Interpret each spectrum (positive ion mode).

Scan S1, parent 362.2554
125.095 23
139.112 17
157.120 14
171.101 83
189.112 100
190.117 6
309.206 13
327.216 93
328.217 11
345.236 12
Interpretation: Ion C18H36NO6+, likely [M+NH4]+ of C18H32O6; structure open. Likely class: Fatty Acyls. RT = 2.8 min.
Peak formulas, by exact mass: 139.112 = C9H15O+; 171.101 = C9H15O3+; 189.112 = C9H17O4+; 309.206 = C18H29O4+ loss of 2 H2O + NH3; 327.216 = C18H31O5+ loss of H2O + NH3

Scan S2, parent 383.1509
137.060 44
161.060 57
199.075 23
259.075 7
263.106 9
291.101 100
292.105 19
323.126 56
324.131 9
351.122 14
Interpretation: Ion formula C22H23O6+; adduct and structure open. Likely class: 2-arylbenzofuran flavonoids. RT = 2.9 min.
Peak formulas, by exact mass: 137.060 = C8H9O2+; 161.060 = C10H9O2+; 199.075 = C13H11O2+; 263.106 = C18H15O2+; 291.101 = C19H15O3+ loss of C3H8O3; 323.126 = C20H19O4+ loss of C2H4O2; 351.122 = C21H19O5+ loss of CH4O

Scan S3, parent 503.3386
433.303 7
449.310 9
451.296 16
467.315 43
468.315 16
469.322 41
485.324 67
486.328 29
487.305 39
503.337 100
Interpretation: Ion formula C30H47O6+; adduct and structure open. RT = 3.0 min.
Peak formulas, by exact mass: 467.315 = C30H43O4+ loss of 2 H2O; 485.324 = C30H45O5+ loss of H2O; 487.305 = C29H43O6+ loss of CH4; 503.337 = C30H47O6+ (precursor)

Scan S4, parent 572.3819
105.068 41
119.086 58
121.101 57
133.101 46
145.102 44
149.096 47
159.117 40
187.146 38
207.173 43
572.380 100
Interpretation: Tentative composition C30H54NO9+. RT = 3.1 min.
Peak formulas, by exact mass: 119.086 = C9H11+; 145.102 = C11H13+; 149.096 = C10H13O+; 159.117 = C12H15+; 207.173 = C14H23O+; 572.380 = C30H54NO9+ (precursor)

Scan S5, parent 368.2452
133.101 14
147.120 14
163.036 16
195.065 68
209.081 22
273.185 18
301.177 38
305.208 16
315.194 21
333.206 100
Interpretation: Ion formula C20H34NO5+; adduct and structure open. RT = 3.1 min.
Peak formulas, by exact mass: 195.065 = C10H11O4+; 209.081 = C11H13O4+; 273.185 = C18H25O2+ loss of C2H9NO3; 315.194 = C20H27O3+ loss of 2 H2O + NH3; 333.206 = C20H29O4+ loss of H2O + NH3

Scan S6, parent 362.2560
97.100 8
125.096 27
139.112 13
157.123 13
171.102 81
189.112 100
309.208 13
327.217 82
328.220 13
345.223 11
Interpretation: Ion C18H36NO6+, likely [M+NH4]+ of C18H32O6; structure open. RT = 3.1 min.
Peak formulas, by exact mass: 125.096 = C8H13O+; 139.112 = C9H15O+; 157.123 = C9H17O2+; 171.102 = C9H15O3+; 189.112 = C9H17O4+; 309.208 = C18H29O4+ loss of 2 H2O + NH3; 327.217 = C18H31O5+ loss of H2O + NH3

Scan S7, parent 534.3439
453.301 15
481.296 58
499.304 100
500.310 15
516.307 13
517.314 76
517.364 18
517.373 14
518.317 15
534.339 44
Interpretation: Ion formula C30H48NO7+; adduct and structure open. RT = 3.1 min.
Peak formulas, by exact mass: 453.301 = C29H41O4+ loss of CH7NO3; 481.296 = C30H41O5+ loss of 2 H2O + NH3; 499.304 = C30H43O6+ loss of H2O + NH3; 500.310 = C30H44O6+•; 516.307 = C30H44O7+•; 517.314 = C30H45O7+ loss of NH3; 534.339 = C30H48NO7+ (precursor)
Candidates for C30H44O7 [M+NH4]+, with the chance of each: Ganoderic acid A, CC(CC(=O)CC(C)C1CC(O)C2(C)C3=C(C(=O)CC12C)C1(C)CCC(=O)C(C)(C)C1CC3O)C(=O)O (32%); none of these (68%)

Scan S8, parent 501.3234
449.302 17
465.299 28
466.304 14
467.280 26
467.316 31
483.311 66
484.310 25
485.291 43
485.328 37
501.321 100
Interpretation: Ion formula C30H45O6+; adduct and structure open. RT = 3.2 min.
Peak formulas, by exact mass: 465.299 = C30H41O4+ loss of 2 H2O; 467.280 = C29H39O5+ loss of CH6O; 483.311 = C30H43O5+ loss of H2O; 485.291 = C29H41O6+ loss of CH4; 501.321 = C30H45O6+ (precursor)

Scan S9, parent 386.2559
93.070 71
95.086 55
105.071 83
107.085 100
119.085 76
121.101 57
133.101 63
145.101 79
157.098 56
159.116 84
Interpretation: Ion C20H36NO6+, likely [M+NH4]+ of C20H32O6; structure open. RT = 3.2 min.
Peak formulas, by exact mass: 93.070 = C7H9+; 95.086 = C7H11+; 105.071 = C8H9+; 107.085 = C8H11+; 119.085 = C9H11+; 145.101 = C11H13+; 159.116 = C12H15+

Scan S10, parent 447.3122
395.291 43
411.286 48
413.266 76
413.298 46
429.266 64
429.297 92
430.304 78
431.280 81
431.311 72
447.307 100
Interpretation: Not annotated. RT = 3.3 min

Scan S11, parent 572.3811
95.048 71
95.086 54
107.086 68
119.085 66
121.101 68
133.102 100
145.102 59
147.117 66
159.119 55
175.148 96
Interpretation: Ion C30H54NO9+, likely [M+NH4]+ of C30H50O9; structure open. RT = 3.3 min.
Peak formulas, by exact mass: 95.048 = C6H7O+; 95.086 = C7H11+; 107.086 = C8H11+; 119.085 = C9H11+; 145.102 = C11H13+; 147.117 = C11H15+

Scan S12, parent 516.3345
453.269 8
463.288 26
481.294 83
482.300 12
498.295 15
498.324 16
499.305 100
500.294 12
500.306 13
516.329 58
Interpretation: Ion formula C30H46NO6+; adduct and structure open. RT = 3.4 min.
Peak formulas, by exact mass: 481.294 = C30H41O5+ loss of H2O + NH3; 498.295 = C30H42O6+•; 498.324 = C30H44NO5+ loss of H2O; 499.305 = C30H43O6+ loss of NH3; 516.329 = C30H46NO6+ (precursor)

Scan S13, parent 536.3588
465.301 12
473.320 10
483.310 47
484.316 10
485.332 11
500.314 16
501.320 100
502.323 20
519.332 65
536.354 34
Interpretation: Ion C30H50NO7+, likely [M+NH4]+ of C30H46O7; structure open. RT = 3.4 min.
Peak formulas, by exact mass: 465.301 = C30H41O4+ loss of H9NO3; 483.310 = C30H43O5+ loss of 2 H2O + NH3; 485.332 = C26H47NO7+•; 500.314 = C30H44O6+•; 501.320 = C30H45O6+ loss of H2O + NH3; 519.332 = C30H47O7+ loss of NH3; 536.354 = C30H50NO7+ (precursor)

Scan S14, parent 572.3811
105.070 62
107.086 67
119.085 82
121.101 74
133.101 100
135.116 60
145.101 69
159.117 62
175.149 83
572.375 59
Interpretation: Level 3: related to the [M+NH4]+ ion of a known compound, C=C1C(OC2OC(CO)C(O)C(O)C2O)CC2C(C)(C)C(O)CCC2(C)C1CCC(C)=CCO, with +C4H6O (+70.0419 Da). Likely C30H50O9, observed as [M+NH4]+. The link is tentative. RT = 3.4 min.
Peak formulas, by exact mass: 105.070 = C8H9+; 107.086 = C8H11+; 119.085 = C9H11+; 145.101 = C11H13+; 159.117 = C12H15+; 572.375 = C30H54NO9+ (precursor)

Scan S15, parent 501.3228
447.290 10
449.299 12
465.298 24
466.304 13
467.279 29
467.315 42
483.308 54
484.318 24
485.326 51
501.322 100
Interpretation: Ion formula C30H45O6+; adduct and structure open. RT = 3.4 min.
Peak formulas, by exact mass: 447.290 = C30H39O3+ loss of 3 H2O; 465.298 = C30H41O4+ loss of 2 H2O; 467.279 = C29H39O5+ loss of CH6O; 483.308 = C30H43O5+ loss of H2O; 484.318 = C30H44O5+•; 501.322 = C30H45O6+ (precursor)
Candidates for C30H44O6 [M+H]+, with the chance of each: CC(=CC(O)CC(C)C1CC(O)C2(C)C3=C(CCC12C)C1(C)CCC(=O)C(C)(C)C1CC3=O)C(=O)O (13%); Ganolucidic acid D, CC(=CC(O)CC(C)C1CC(O)C2(C)C3=C(C(=O)CC12C)C1(C)CCC(=O)C(C)(C)C1CC3)C(=O)O (11%); none of these (76%)

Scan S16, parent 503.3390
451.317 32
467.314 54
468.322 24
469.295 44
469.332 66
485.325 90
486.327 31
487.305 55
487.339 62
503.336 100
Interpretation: Tentative composition C30H47O6+. RT = 3.5 min.
Peak formulas, by exact mass: 467.314 = C30H43O4+ loss of 2 H2O; 468.322 = C30H44O4+•; 469.295 = C29H41O5+ loss of CH6O; 485.325 = C30H45O5+ loss of H2O; 487.305 = C29H43O6+ loss of CH4; 503.336 = C30H47O6+ (precursor)

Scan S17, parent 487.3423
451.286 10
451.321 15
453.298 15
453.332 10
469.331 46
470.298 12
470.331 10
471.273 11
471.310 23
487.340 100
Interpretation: Ion formula C30H47O5+; adduct and structure open. RT = 3.5 min.
Peak formulas, by exact mass: 451.321 = C30H43O3+ loss of 2 H2O; 453.298 = C29H41O4+ loss of CH6O; 469.331 = C30H45O4+ loss of H2O; 471.310 = C29H43O5+ loss of CH4; 487.340 = C30H47O5+ (precursor)

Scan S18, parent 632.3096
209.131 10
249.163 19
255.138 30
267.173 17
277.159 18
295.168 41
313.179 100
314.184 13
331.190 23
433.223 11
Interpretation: Ion C33H46NO11+, likely [M+NH4]+ of C33H42O11; structure open. RT = 3.5 min.
Peak formulas, by exact mass: 209.131 = C16H17+; 249.163 = C19H21+; 255.138 = C17H19O2+; 277.159 = C20H21O+; 295.168 = C20H23O2+; 313.179 = C20H25O3+; 331.190 = C20H27O4+; 433.223 = C24H33O7+

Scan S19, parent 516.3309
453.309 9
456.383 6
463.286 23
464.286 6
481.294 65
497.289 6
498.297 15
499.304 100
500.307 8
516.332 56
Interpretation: No annotation. RT = 3.6 min

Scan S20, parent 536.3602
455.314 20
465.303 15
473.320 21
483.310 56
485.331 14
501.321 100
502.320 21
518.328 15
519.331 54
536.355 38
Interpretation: Ion C30H50NO7+, likely [M+NH4]+ of C30H46O7; structure open. RT = 3.7 min.
Peak formulas, by exact mass: 455.314 = C29H43O4+ loss of CH7NO3; 483.310 = C30H43O5+ loss of 2 H2O + NH3; 501.321 = C30H45O6+ loss of H2O + NH3; 519.331 = C30H47O7+ loss of NH3; 536.355 = C30H50NO7+ (precursor)

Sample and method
Source given for the study: eudicotyledons
MS platform: Maxis II q-TOF
Preparation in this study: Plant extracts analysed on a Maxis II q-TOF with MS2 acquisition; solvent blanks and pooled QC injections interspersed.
Data set: Various plant parts
Tags: Euphorbia, LC-MS
